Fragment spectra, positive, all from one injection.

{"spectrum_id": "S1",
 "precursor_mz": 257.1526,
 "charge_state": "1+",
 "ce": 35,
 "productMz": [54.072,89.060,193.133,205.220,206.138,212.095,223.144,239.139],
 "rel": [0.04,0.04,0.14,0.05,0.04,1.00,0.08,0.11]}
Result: Not annotated. Elutes at 18.6 min.

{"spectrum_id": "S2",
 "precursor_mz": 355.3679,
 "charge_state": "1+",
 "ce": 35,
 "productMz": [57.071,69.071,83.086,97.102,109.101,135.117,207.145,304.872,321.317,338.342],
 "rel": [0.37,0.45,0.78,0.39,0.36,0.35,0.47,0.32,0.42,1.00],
 "label": ["C4H9+","C5H9+","C6H11+","C7H13+","C8H13+","C10H15+","","","","C22H44NO+ (loss of NH3)"]}
Result: The ion is C22H47N2O+. Confidence 0.96. Elutes at 16.7 min.

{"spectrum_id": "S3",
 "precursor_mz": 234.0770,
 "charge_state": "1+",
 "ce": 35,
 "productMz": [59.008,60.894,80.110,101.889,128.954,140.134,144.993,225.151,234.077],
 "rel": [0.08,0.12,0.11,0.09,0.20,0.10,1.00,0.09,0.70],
 "label": ["","","","","","","C3H6NaO3S+ (loss of C4H11NO)","","C7H17NNaO4S+ (precursor)"]}
Result: The ion is C7H17NNaO4S+. This ion alone may not settle the call. Confidence 0.98. Elutes at 17.3 min.

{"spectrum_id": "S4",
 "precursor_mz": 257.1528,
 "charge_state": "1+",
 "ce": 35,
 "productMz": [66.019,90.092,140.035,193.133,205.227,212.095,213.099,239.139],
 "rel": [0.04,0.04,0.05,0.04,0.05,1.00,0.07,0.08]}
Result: No confident match or formula. Elutes at 18.2 min.

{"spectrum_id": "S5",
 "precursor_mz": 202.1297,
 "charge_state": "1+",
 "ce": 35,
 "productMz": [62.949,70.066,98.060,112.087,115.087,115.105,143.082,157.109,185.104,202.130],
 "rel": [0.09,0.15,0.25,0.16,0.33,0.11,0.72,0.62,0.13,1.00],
 "label": ["","C4H8N+","C5H8NO+","C5H10N3+ (loss of C2H6N2O2)","C5H11N2O+ (loss of C2H5N3O)","","C6H11N2O2+ (loss of CH5N3)","C6H13N4O+ (loss of CH3NO)","C7H13N4O2+ (loss of NH3)","C7H16N5O2+ (precursor)"]}
Result: Ion C7H16N5O2+, likely [M+H]+ of C7H15N5O2; structure open. Likely class: Carboxylic acids and derivatives. Confidence 0.96. Elutes at 17.6 min.
Candidates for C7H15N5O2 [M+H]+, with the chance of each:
  5-(diaminomethylideneamino)-2-formamidopentanamide, NC(=O)C(CCCN=C(N)N)NC=O (in silico), p=0.06
  NC(N)=NCCCC(N)C(=O)NC=O (in silico), p=0.05
  3-amino-6-(diaminomethylideneamino)-2-oxohexanamide, NC(=O)C(=O)C(N)CCCN=C(N)N, p=0.04
  other, p=0.85

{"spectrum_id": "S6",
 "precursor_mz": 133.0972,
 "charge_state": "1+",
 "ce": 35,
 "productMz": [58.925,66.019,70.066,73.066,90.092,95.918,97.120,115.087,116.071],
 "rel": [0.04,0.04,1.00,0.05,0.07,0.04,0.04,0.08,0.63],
 "label": ["","","C4H8N+ (loss of CH5NO2)","C4H9O+ (loss of CH4N2O)","C4H12NO+ (loss of HNCO)","","","C5H11N2O+ (loss of H2O)","C5H10NO2+ (loss of NH3)"]}
Result: Ion C5H13N2O2+, likely [M+H]+ of C5H12N2O2; structure open. Likely class: Carboxylic acids and derivatives. Confidence 0.97. Elutes at 18.2 min.
Candidates, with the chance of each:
  Ornithine, NCCCC(N)C(=O)O as [M+H]+, p=0.43
  Proline, O=C(O)C1CCCN1 as [M+NH4]+, p=0.04
  other, p=0.53

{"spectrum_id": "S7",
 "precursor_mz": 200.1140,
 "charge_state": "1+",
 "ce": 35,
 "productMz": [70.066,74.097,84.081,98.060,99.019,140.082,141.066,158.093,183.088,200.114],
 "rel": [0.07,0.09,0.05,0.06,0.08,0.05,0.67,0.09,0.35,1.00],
 "label": ["C4H8N+","C4H12N+","C5H10N+","C5H8NO+","C3H3N2O2+","C6H10N3O+ (loss of CH4N2O)","C6H9N2O2+ (loss of CH5N3)","C6H12N3O2+ (loss of CH2N2)","C7H11N4O2+ (loss of NH3)","C7H14N5O2+ (precursor)"]}
Result: Ion C7H14N5O2+, likely [M+H]+ of C7H13N5O2; structure open. Confidence 0.93. Elutes at 17.3 min.
Candidates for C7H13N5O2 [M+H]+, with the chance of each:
  2-[3-(2,5-dioxoimidazolidin-4-yl)propyl]guanidine, NC(N)=NCCCC1NC(=O)NC1=O, p=0.34
  2-[(1S)-1-(2,5-dioxoimidazolidin-4-yl)propyl]guanidine, CCC(N=C(N)N)C1NC(=O)NC1=O, p=0.08
  other, p=0.58

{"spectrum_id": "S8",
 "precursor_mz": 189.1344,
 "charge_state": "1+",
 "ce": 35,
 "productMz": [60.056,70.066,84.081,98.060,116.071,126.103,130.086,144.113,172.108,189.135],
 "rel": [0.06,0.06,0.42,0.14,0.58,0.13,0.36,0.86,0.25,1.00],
 "label": ["","C4H8N+","C5H10N+","C5H8NO+ (loss of C2H9N3O)","C5H10NO2+ (loss of C2H7N3)","C6H12N3+ (loss of CH5NO2)","C6H12NO2+ (loss of CH5N3)","C6H14N3O+ (loss of CH3NO)","C7H14N3O2+ (loss of NH3)","C7H17N4O2+ (precursor)"]}
Result: Ion C7H17N4O2+, likely [M+H]+ of C7H16N4O2; structure open. Likely class: Carboxylic acids and derivatives. Confidence 0.97. Elutes at 17.0 min.
Candidates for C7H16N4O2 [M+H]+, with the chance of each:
  Homoarginine, N=C(N)NCCCCC(N)C(=O)O, p=0.19
  3-methyl arginine, CC(CCN=C(N)N)C(N)C(=O)O, p=0.05
  5-(diaminomethylideneamino)-2-(methylamino)pentanoic acid, CNC(CCCN=C(N)N)C(=O)O, p=0.04
  other, p=0.72

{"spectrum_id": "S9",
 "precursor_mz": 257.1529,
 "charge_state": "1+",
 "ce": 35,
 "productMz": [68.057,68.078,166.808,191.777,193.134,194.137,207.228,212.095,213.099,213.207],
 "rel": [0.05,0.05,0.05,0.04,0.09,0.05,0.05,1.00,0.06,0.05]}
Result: Not annotated. Elutes at 18.1 min.

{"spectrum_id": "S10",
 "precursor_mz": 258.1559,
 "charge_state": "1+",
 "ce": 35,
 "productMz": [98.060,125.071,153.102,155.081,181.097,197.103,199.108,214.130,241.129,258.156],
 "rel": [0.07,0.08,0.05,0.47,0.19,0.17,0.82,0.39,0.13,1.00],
 "label": ["C5H8NO+","C6H9N2O+","C8H13N2O+","C7H11N2O2+","C9H13N2O2+ (loss of CH7N3O)","C8H13N4O2+ (loss of C2H7NO)","C9H15N2O3+ (loss of CH5N3)","C8H16N5O2+ (loss of C2H4O)","C10H17N4O3+ (loss of NH3)","C10H20N5O3+ (precursor)"]}
Result: Ion C10H20N5O3+, likely [M+H]+ of C10H19N5O3; structure open. Confidence 0.97. Elutes at 16.5 min.
Candidates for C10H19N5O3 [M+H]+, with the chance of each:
  CC(O)C1NC(=O)C(CCCNC(=N)N)NC1=O (in silico), p=0.13
  other, p=0.87

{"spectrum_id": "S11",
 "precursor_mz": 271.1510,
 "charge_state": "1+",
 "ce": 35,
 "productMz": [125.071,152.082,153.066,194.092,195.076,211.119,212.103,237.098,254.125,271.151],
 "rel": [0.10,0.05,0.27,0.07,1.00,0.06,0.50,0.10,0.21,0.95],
 "label": ["C6H9N2O+","C7H10N3O+","C7H9N2O2+","C9H12N3O2+ (loss of CH7N3O)","","C9H15N4O2+ (loss of CH4N2O)","C9H14N3O3+ (loss of CH5N3)","","C10H16N5O3+ (loss of NH3)","C10H19N6O3+ (precursor)"]}
Result: Ion C10H19N6O3+, likely [M+H]+ of C10H18N6O3; structure open. Likely class: Carboxylic acids and derivatives. Confidence 0.96. Elutes at 17.2 min.
Candidates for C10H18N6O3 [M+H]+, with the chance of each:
  N=C(N)NCCCC1NC(=O)C(CC(N)=O)NC1=O (in silico), p=0.13
  other, p=0.87

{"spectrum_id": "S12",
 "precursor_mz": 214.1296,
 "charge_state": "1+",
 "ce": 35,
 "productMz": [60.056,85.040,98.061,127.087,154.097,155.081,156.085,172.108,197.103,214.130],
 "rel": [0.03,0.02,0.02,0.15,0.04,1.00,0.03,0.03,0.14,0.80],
 "label": ["","","","C6H11N2O+ (loss of C2H5N3O)","C7H12N3O+ (loss of CH4N2O)","C7H11N2O2+ (loss of CH5N3)","","","C8H13N4O2+ (loss of NH3)","C8H16N5O2+ (precursor)"]}
Result: Ion C8H16N5O2+, likely [M+H]+ of C8H15N5O2; structure open. Likely class: Carboxylic acids and derivatives. Confidence 0.97. Elutes at 17.2 min.
Candidates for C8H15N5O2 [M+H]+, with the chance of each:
  2-[3-[(2S)-3,6-dioxopiperazin-2-yl]propyl]guanidine, NC(N)=NCCCC1NC(=O)CNC1=O, p=0.46
  other, p=0.54

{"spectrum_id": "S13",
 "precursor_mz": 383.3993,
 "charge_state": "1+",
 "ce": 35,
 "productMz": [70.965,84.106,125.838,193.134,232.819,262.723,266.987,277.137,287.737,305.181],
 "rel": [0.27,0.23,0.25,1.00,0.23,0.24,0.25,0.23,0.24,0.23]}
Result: Not annotated. Elutes at 17.0 min.

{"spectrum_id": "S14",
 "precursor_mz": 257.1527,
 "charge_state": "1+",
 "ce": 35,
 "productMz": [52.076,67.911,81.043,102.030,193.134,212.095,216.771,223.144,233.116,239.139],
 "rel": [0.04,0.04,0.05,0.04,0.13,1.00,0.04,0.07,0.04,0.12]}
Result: Unknown. Elutes at 18.4 min.

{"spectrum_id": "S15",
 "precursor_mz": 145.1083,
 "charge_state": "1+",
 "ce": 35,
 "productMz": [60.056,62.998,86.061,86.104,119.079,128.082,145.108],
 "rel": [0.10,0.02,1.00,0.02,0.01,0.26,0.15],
 "label": ["","","C4H8NO+ (loss of CH5N3)","","","C5H10N3O+ (loss of NH3)","C5H13N4O+ (precursor)"]}
Result: Ion C5H13N4O+, likely [M+H]+ of C5H12N4O; structure open. Confidence 0.99. Elutes at 18.6 min.
Candidates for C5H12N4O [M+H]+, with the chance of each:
  4-guanidinobutanamide, NC(=O)CCCN=C(N)N, p=0.46
  other, p=0.54

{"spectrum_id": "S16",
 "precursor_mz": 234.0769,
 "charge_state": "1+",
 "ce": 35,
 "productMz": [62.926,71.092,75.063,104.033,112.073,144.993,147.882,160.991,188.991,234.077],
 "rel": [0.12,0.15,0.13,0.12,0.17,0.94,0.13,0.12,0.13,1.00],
 "label": ["","","","","C4H11NNaO+","C3H6NaO3S+ (loss of C4H11NO)","","","","C7H17NNaO4S+ (precursor)"]}
Result: The ion is C7H17NNaO4S+. This ion alone may not settle the call. Confidence 0.98. Elutes at 16.3 min.

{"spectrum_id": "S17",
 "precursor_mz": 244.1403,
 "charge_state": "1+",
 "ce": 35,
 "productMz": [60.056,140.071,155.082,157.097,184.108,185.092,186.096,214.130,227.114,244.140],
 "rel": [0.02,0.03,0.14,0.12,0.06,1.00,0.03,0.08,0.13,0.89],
 "label": ["","","C7H11N2O2+ (loss of C2H7N3O)","C7H13N2O2+ (loss of C2H5N3O)","C8H14N3O2+ (loss of CH4N2O)","C8H13N2O3+ (loss of CH5N3)","","C8H16N5O2+ (loss of CH2O)","C9H15N4O3+ (loss of NH3)","C9H18N5O3+ (precursor)"]}
Result: Ion C9H18N5O3+, likely [M+H]+ of C9H17N5O3; structure open. Confidence 1.00. Elutes at 17.3 min.
Candidates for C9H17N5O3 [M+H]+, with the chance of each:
  N=C(N)NCCCC1NC(=O)C(CO)NC1=O (in silico), p=0.11
  other, p=0.89

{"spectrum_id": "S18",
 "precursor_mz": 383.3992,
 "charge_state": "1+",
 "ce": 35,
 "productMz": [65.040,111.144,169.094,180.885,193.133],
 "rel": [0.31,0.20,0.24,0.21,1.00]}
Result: Unassigned. Elutes at 18.7 min.

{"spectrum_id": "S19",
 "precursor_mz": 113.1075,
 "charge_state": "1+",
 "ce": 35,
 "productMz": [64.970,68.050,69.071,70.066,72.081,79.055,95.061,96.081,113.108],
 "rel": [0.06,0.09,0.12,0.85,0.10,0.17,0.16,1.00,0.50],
 "label": ["","C4H6N+ (loss of C2H7N)","C5H9+ (loss of CH4N2)","C4H8N+ (loss of C2H5N)","C4H10N+ (loss of C2H3N)","","","C6H10N+ (loss of NH3)","C6H13N2+ (precursor)"]}
Result: The ion is C6H13N2+. Confidence 1.00. Elutes at 19.7 min.

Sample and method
Organism or sample type: Bacteroides thetaiotaomicron
Instrument: Thermo Q-Exactive HF
Sample: treatment: 13C-labelled inulin tracer; time: 24 h; method: HILIC-HRMS; strain: ATCC 29148; material: microbial cells
Dataset: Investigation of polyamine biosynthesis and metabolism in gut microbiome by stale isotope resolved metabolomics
